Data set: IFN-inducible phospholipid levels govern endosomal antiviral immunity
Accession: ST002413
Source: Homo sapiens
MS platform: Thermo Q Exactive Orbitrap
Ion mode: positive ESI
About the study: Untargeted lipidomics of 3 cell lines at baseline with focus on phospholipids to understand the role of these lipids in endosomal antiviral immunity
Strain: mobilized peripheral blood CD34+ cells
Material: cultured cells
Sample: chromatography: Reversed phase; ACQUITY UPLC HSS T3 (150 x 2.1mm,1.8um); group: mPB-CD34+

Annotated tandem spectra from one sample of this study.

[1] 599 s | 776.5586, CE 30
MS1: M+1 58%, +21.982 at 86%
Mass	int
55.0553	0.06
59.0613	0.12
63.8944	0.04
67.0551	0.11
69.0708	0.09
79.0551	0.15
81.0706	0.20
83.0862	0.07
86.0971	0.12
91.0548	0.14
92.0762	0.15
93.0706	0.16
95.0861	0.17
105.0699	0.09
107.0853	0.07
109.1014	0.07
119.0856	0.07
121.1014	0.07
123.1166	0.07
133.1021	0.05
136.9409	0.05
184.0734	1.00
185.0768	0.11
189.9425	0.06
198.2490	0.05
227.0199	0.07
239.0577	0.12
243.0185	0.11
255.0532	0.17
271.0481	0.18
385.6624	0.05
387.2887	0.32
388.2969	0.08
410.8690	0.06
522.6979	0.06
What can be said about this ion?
Composition C45H79NO7P+; not identified further. Class: Glycerophospholipids.
Peaks:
55.0553 C4H7+
67.0551 C5H7+
69.0708 C5H9+
79.0551 C6H7+
81.0706 C6H9+
83.0862 C6H11+
86.0971 C5H12N+
91.0548 C7H7+
93.0706 C7H9+
95.0861 C7H11+
105.0699 C8H9+
107.0853 C8H11+
109.1014 C8H13+
119.0856 C9H11+
121.1014 C9H13+
123.1166 C9H15+
133.1021 C10H13+
184.0734 C5H15NO4P+
255.0532 C14H9NO4+•

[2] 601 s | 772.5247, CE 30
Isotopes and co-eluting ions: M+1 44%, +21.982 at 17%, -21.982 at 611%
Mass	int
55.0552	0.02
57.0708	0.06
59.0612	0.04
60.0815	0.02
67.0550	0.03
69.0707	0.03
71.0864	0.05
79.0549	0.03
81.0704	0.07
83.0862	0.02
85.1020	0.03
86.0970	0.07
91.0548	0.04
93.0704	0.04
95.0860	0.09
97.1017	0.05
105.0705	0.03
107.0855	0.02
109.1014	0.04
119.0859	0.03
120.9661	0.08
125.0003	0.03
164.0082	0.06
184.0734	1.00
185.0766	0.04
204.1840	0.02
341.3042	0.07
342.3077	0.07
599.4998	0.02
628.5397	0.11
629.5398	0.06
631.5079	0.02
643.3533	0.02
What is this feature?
Composition C43H76NNaO7P+; not identified further. Class: Glycerophospholipids. This ion alone may not settle the call.
Peaks:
57.0708 C4H9+
71.0864 C5H11+
81.0704 C6H9+
86.0970 C5H12N+
93.0704 C7H9+
95.0860 C7H11+
97.1017 C7H13+
109.1014 C8H13+
164.0082 C2H8NNaO4P+

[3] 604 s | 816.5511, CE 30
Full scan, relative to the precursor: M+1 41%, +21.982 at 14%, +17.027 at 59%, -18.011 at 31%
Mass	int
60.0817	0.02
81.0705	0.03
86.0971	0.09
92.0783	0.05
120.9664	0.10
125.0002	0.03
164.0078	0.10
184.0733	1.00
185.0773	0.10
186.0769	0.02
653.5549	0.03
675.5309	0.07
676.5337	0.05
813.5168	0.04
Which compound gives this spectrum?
Composition C45H80NNaO8P+; not identified further. Class: Glycerophospholipids. This ion alone may not settle the call.
Peaks:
86.0971 C5H12N+
676.5337 C44H70NO4+

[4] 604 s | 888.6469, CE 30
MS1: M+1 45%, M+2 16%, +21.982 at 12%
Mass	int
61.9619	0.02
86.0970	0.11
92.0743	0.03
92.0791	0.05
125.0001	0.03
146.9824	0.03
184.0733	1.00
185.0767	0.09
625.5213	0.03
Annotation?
[M+H]+ of PC 44:7, C52H90NO8P.
Peaks:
86.0970 C5H12N+
184.0733 C5H15NO4P+

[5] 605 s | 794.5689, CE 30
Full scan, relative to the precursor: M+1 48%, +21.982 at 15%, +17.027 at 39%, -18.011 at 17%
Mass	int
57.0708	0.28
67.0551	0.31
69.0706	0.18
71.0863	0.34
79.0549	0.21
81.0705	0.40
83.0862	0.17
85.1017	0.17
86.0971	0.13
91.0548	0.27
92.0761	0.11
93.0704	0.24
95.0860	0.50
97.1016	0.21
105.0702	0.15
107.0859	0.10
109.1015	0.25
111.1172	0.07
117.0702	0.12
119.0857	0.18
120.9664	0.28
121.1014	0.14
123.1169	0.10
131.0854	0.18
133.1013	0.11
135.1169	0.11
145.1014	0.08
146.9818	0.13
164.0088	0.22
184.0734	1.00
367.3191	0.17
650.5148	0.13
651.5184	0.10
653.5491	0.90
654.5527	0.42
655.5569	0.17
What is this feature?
Composition C45H81NO8P+; not identified further. Class: Glycerophospholipids.
Peaks:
57.0708 C4H9+
67.0551 C5H7+
69.0706 C5H9+
71.0863 C5H11+
79.0549 C6H7+
81.0705 C6H9+
83.0862 C6H11+
85.1017 C6H13+
86.0971 C5H12N+
91.0548 C7H7+
93.0704 C7H9+
95.0860 C7H11+
97.1016 C7H13+
105.0702 C8H9+
107.0859 C8H11+
109.1015 C8H13+
111.1172 C8H15+
117.0702 C9H9+
119.0857 C9H11+
121.1014 C9H13+
123.1169 C9H15+
131.0854 C10H11+
133.1013 C10H13+
135.1169 C10H15+
145.1014 C11H13+
184.0734 C5H15NO4P+

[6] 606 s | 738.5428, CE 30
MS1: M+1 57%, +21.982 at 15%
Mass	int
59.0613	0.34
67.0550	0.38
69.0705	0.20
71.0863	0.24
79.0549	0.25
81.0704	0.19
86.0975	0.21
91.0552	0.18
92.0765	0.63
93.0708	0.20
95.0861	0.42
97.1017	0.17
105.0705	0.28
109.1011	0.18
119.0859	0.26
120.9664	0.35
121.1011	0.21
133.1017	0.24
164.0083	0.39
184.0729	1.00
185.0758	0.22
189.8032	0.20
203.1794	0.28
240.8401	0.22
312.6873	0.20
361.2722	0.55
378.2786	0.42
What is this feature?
[M+H]+ of PC O-34:5, C42H76NO7P (rule-based lipid annotation).
Peaks:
67.0550 C5H7+
69.0705 C5H9+
71.0863 C5H11+
79.0549 C6H7+
81.0704 C6H9+
86.0975 C5H12N+
91.0552 C7H7+
93.0708 C7H9+
95.0861 C7H11+
97.1017 C7H13+
105.0705 C8H9+
109.1011 C8H13+
119.0859 C9H11+
121.1011 C9H13+
133.1017 C10H13+
184.0729 C9H12O4+•
203.1794 C15H23+
378.2786 C19H41NO4P+

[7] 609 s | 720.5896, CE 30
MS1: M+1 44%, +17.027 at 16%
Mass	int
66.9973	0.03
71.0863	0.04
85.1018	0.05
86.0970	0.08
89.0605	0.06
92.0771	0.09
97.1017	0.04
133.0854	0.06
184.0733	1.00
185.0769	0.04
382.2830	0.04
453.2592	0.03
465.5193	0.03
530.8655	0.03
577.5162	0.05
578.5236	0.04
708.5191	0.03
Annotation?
ether phosphatidylcholine; PC O-32:0; C40H82NO7P; [M+H]+.
Peaks:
71.0863 C5H11+
85.1018 C6H13+
86.0970 C5H12N+
184.0733 C5H15NO4P+

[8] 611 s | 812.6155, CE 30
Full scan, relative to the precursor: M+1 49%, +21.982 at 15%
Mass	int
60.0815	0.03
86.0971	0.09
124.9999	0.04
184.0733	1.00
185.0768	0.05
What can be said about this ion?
Level 3: PC 38:3 | C46H86NO8P | [M+H]+.
Peaks:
86.0971 C5H12N+
184.0733 C5H15NO4P+
